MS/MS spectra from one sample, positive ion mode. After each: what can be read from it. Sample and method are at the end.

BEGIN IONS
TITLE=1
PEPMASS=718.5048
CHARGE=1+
131.0854 3
159.1167 3
173.1323 100 C13H17+
185.1322 8 C14H17+
255.2105 27 C19H27+
401.2683 22 C25H37O4+
419.2786 2
END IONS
Ion C45H68NO6+, likely [M+NH4]+ of C45H64O6; structure open. Class: Prenol lipids. Confidence 0.99. Observed at 430 s.
Structure candidates for C45H64O6 [M+NH4]+, most likely first: CC(C)c1ccc2c(c1)CCC1C(C)(C(=O)OCC(CO)(CO)COC(=O)C3(C)CCCC4(C)c5ccc(C(C)C)cc5CCC34)CCCC21C (0.47); CC(C)c1ccc2c(c1)CCC1CC(C)(C(=O)OCC(CO)(CO)COC(=O)C3(C)CCC4(C)c5ccc(C(C)C)cc5CCC4C3)CCC21C (0.10); CC(C)c1ccc2c(c1)CCC1C(C)C(C(=O)OCC(CO)(CO)COC(=O)C3(C)CCCC4(C)c5ccc(C(C)C)cc5CCC34)CCC21C (0.06); other (0.37)

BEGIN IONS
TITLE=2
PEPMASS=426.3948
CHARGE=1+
81.0700 35 C6H9+
83.0857 47 C6H11+
95.0855 68 C7H11+
97.0648 83 C6H9O+
97.1012 31 C7H13+
99.0441 28 C5H7O2+
101.0597 33 C5H9O2+
107.0855 17 C8H11+
109.0648 24 C7H9O+
109.1012 100 C8H13+
111.1168 27 C8H15+
113.0597 44 C6H9O2+
115.0754 25 C6H11O2+
121.1012 23
123.0805 23
123.1168 64
131.0702 18
137.1324 40 C10H17+
149.1326 24 C11H17+
151.1481 45 C11H19+
191.1795 20 C14H23+
391.3578 58 C26H47O2+ loss of H2O + NH3
END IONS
Ion C26H52NO3+, likely [M+NH4]+ of C26H48O3; structure open. Confidence 0.97. Observed at 387 s.

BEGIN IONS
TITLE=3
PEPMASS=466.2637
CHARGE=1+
81.0700 13 C6H9+
93.0699 11 C7H9+
95.0491 13 C6H7O+
95.0855 26 C7H11+
97.0648 100 C6H9O+
99.0441 62 C5H7O2+
99.0803 11 C6H11O+
101.0597 36 C5H9O2+
109.0648 34 C7H9O+
109.1012 15 C8H13+
111.0441 11 C6H7O2+
111.0805 26 C7H11O+
113.0597 47 C6H9O2+
115.0754 36 C6H11O2+
121.1013 12
123.0804 48
125.0598 11
127.0754 11
131.0704 18
137.0961 15
139.0753 11
169.0860 20
END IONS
Ion C21H40NO10+, likely [M+NH4]+ of C21H36O10; structure open. Confidence 0.91. Observed at 413 s.

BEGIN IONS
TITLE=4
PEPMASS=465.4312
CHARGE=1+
81.0700 26 C6H9+
83.0856 38 C6H11+
95.0855 57 C7H11+
97.0648 21 C6H9O+
97.1012 34 C7H13+
107.0855 12 C8H11+
109.1012 100 C8H13+
111.0804 23 C7H11O+
111.1168 31 C8H15+
121.1011 23
123.0804 17
123.1167 55
125.1325 14 C9H17+
135.1166 13 C10H15+
137.0960 24
137.1323 27 C10H17+
139.1114 15 C9H15O+
149.1324 15 C11H17+
151.1480 43 C11H19+
163.1483 14 C12H19+
429.4096 15 C30H53O+ loss of 2 H2O
447.4201 75 C30H55O2+ loss of H2O
END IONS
Composition C30H57O3+; not identified further. Confidence 0.97. Observed at 420 s.

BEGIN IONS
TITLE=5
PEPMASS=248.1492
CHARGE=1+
85.0650 25 C5H9O+
93.0699 24 C7H9+
95.0856 30 C7H11+
97.0649 79 C6H9O+
99.0441 100 C5H7O2+
101.0597 95 C5H9O2+
107.0858 20 C8H11+
109.1013 28 C8H13+
111.0805 67 C7H11O+
113.0597 92 C6H9O2+
115.0755 23 C6H11O2+
123.0805 53
125.0963 27
131.0702 34
137.0962 26
153.0912 33
155.0708 29 C8H11O3+ loss of C3H11NO2
155.1066 48 C9H15O2+ loss of C2H7NO3
177.0911 28 C11H13O2+ loss of H9NO3
195.1013 38 C11H15O3+ loss of 2 H2O + NH3
206.9513 19
213.1119 46 C11H17O4+ loss of H2O + NH3
END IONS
Composition C11H22NO5+; not identified further. Confidence 0.99. Observed at 505 s.

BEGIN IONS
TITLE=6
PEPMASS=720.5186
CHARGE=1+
81.0700 4 C6H9+
95.0855 3
97.0648 3
105.0698 3
109.1012 5 C8H13+
111.1167 5 C8H15+
123.1168 8
131.0855 3
133.1012 8 C10H13+
135.1167 5 C10H15+
147.1169 9 C11H15+
149.1325 4
161.1325 7 C12H17+
173.1325 47 C13H17+
175.1481 35 C13H19+
185.1329 3
187.1481 12 C14H19+
201.1641 3
255.2107 9 C19H27+
257.2264 100 C19H29+
401.2687 20 C25H37O4+
403.2843 6 C25H39O4+
END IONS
Ion C45H70NO6+, likely [M+NH4]+ of C45H66O6; structure open. Class: Prenol lipids. Confidence 0.94. Observed at 482 s.

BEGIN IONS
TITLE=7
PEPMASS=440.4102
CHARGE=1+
81.0700 19 C6H9+
83.0856 26 C6H11+
95.0855 46 C7H11+
97.1011 27 C7H13+
109.1012 88 C8H13+
111.0804 16 C7H11O+
111.1168 24 C8H15+
121.1011 18
123.1167 48
125.1324 10 C9H17+
135.1168 11 C10H15+
137.0961 17
137.1324 23 C10H17+
139.1117 12 C9H15O+
149.1325 14 C11H17+
151.1481 44 C11H19+
163.1481 17 C12H19+
165.1637 10 C12H21+
191.1793 12 C14H23+
387.3623 21 C27H47O+ loss of 2 H2O + NH3
405.3729 100 C27H49O2+ loss of H2O + NH3
423.3834 37 C27H51O3+ loss of NH3
END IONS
Composition C27H54NO3+; not identified further. Confidence 0.98. Observed at 393 s.

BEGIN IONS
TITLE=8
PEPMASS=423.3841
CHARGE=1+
81.0700 23 C6H9+
83.0856 35 C6H11+
95.0855 54 C7H11+
97.1012 33 C7H13+
107.0855 12 C8H11+
109.1012 100 C8H13+
111.0804 20 C7H11O+
111.1168 30 C8H15+
121.1012 24
123.1168 53
125.1324 11 C9H17+
135.1168 13 C10H15+
137.0961 23
137.1324 28 C10H17+
139.1117 15 C9H15O+
149.1325 15 C11H17+
151.1481 42 C11H19+
163.1482 18 C12H19+
191.1793 12 C14H23+
387.3624 15 C27H47O+ loss of 2 H2O
405.3729 70 C27H49O2+ loss of H2O
423.3838 11 C27H51O3+ precursor
END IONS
Ion formula probably C27H51O3+. Confidence 0.81. May be an in-source fragment of scan 7. Observed at 393 s.

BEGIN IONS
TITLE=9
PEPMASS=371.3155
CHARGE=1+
83.0492 6 C5H7O+
101.0597 51 C5H9O2+
111.0440 72 C6H7O2+
129.0545 100 C6H9O3+
147.0651 68 C6H11O4+
END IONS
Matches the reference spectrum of Di(2-ethylhexyl) adipate. Formula C22H42O4, ion [M+H]+, structure CCCCC(CC)COC(=O)CCCCC(=O)OCC(CC)CCCC. (Lipids and lipid-like molecules > Fatty Acyls). Observed at 408 s.

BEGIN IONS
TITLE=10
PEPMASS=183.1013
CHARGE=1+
81.0699 3 C6H9+
85.0285 2 C4H5O2+ loss of C6H10O
95.0855 32 C7H11+ loss of C3H4O3
97.0649 2
107.0856 6 C8H11+ loss of C2H4O3
109.0648 3 C7H9O+ loss of C3H6O2
109.1013 6 C8H13+ loss of C2H2O3
113.0597 6
113.9637 4
119.0855 10 C9H11+ loss of CH2O2 + H2O
121.1011 7
123.0804 100
123.1167 9
125.0596 7
125.0961 4
137.0961 15
147.0804 6
165.0909 14 C10H13O2+ loss of H2O
183.1009 9 C10H15O3+ precursor
END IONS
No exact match. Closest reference: Cantharidin, CC12C(=O)OC(=O)C1(C)C1CCC2O1 ([M+H]+ 197.0808), shifted by -13.9793 (+H2 -O). Ion C10H15O3+, neutral C10H14O3. The scaffold is a hypothesis. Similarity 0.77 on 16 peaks. Observed at 500 s.

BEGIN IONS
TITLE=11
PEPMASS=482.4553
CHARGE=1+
81.0700 23 C6H9+
83.0856 28 C6H11+
95.0855 49 C7H11+
97.0648 35 C6H9O+
97.1011 30 C7H13+
99.0440 17 C5H7O2+
101.0597 14 C5H9O2+
109.1011 73 C8H13+
111.0803 24 C7H11O+
111.1167 25 C8H15+
113.0597 12 C6H9O2+
121.1011 20
123.0804 16
123.1167 46
137.0961 18
137.1323 24 C10H17+
139.1116 14 C9H15O+
151.1481 59 C11H19+
163.1481 15 C12H19+
429.4095 18 C30H53O+ loss of 2 H2O + NH3
447.4198 100 C30H55O2+ loss of H2O + NH3
465.4302 32 C30H57O3+ loss of NH3
END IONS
Ion C30H60NO3+, likely [M+NH4]+ of C30H56O3; structure open. Confidence 0.98. Observed at 423 s.

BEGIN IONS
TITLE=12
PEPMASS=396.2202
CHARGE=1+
79.0543 12 C6H7+
81.0700 11 C6H9+
83.0492 15 C5H7O+
85.0285 18 C4H5O2+
85.0648 20 C5H9O+
93.0699 15 C7H9+
95.0491 18 C6H7O+
95.0855 30 C7H11+
97.0648 100 C6H9O+
99.0440 77 C5H7O2+
99.0803 9 C6H11O+
101.0597 30 C5H9O2+
109.0647 15 C7H9O+
109.1011 15 C8H13+
111.0804 42 C7H11O+
113.0596 43 C6H9O2+
115.0754 19 C6H11O2+
121.1009 8
123.0803 34
131.0702 17
137.0963 10
139.0754 9
END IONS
Level 4: C21H33NO4S | [M+H]+. Observed at 451 s.

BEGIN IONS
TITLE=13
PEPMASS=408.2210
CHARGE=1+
79.0545 10 C6H7+
81.0700 13 C6H9+
85.0285 15 C4H5O2+
85.0649 11 C5H9O+
89.0598 38 C4H9O2+
95.0856 27 C7H11+
97.0649 100 C6H9O+
99.0441 43 C5H7O2+
101.0598 46 C5H9O2+
109.0649 33 C7H9O+
111.0441 15 C6H7O2+
111.0805 16 C7H11O+
113.0597 49 C6H9O2+
115.0754 34 C6H11O2+
123.0804 35
125.0597 14
131.0703 30
133.0859 14 C6H13O3+
137.0962 13
169.0861 15
195.1226 15 C8H19O5+
391.3423 12
END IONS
Ion C18H34NO9+, likely [M+NH4]+ of C18H30O9; structure open. Confidence 0.94. Observed at 485 s.

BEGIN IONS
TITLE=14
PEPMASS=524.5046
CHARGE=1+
81.0700 24 C6H9+
83.0856 35 C6H11+
95.0855 56 C7H11+
97.0648 29 C6H9O+
97.1012 40 C7H13+
99.0440 18 C5H7O2+
109.1012 88 C8H13+
111.0804 22 C7H11O+
111.1168 34 C8H15+
113.0596 14 C6H9O2+
121.1011 20
123.0804 17
123.1168 52
125.1324 18 C9H17+
137.0961 20
137.1325 28 C10H17+
139.1116 14 C9H15O+
151.1481 43 C11H19+
163.1481 13 C12H19+
471.4562 15 C33H59O+ loss of 2 H2O + NH3
489.4668 100 C33H61O2+ loss of H2O + NH3
507.4771 27 C33H63O3+ loss of NH3
END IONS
Composition C33H66NO3+; not identified further. Confidence 0.92. Observed at 460 s.

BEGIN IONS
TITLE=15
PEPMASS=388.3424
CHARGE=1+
83.0492 4
89.0597 2
101.0597 34 C5H9O2+
111.0440 49 C6H7O2+
129.0545 87 C6H9O3+
147.0651 100 C6H11O4+
241.1798 5
259.1903 6 C14H27O4+
END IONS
Composition C22H46NO4+; not identified further. Class: Fatty Acyls. Confidence 1.00. Observed at 408 s.

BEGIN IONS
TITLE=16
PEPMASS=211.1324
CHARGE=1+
93.0699 15 C7H9+
95.0856 13 C7H11+
97.0648 17 C6H9O+
107.0856 28 C8H11+
109.0647 25 C7H9O+
109.1012 30 C8H13+
111.0805 22 C7H11O+
113.0598 10 C6H9O2+ loss of C6H10O
119.0856 22 C9H11+ loss of C3H8O3
123.0805 41
123.1167 20
133.1010 20 C10H13+ loss of C2H6O3
135.0805 19 C9H11O+ loss of C3H8O2
147.1169 38 C11H15+ loss of CH2O2 + H2O
151.0755 13 C9H11O2+ loss of C3H8O
151.1118 100 C10H15O+ loss of C2H4O2
153.0544 16 C8H9O3+ loss of C4H10
153.0910 28
165.1272 12 C11H17O+ loss of CH2O2
175.1119 23 C12H15O+ loss of 2 H2O
193.1221 40 C12H17O2+ loss of H2O
211.1327 18 C12H19O3+ precursor
END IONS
Composition C12H19O3+; not identified further. Confidence 1.00. Observed at 501 s.

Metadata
Mass spectrometer: Q Exactive
Run type: blank
Method: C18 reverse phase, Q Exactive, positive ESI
Dataset: Lab ETNP 2017 and 2018
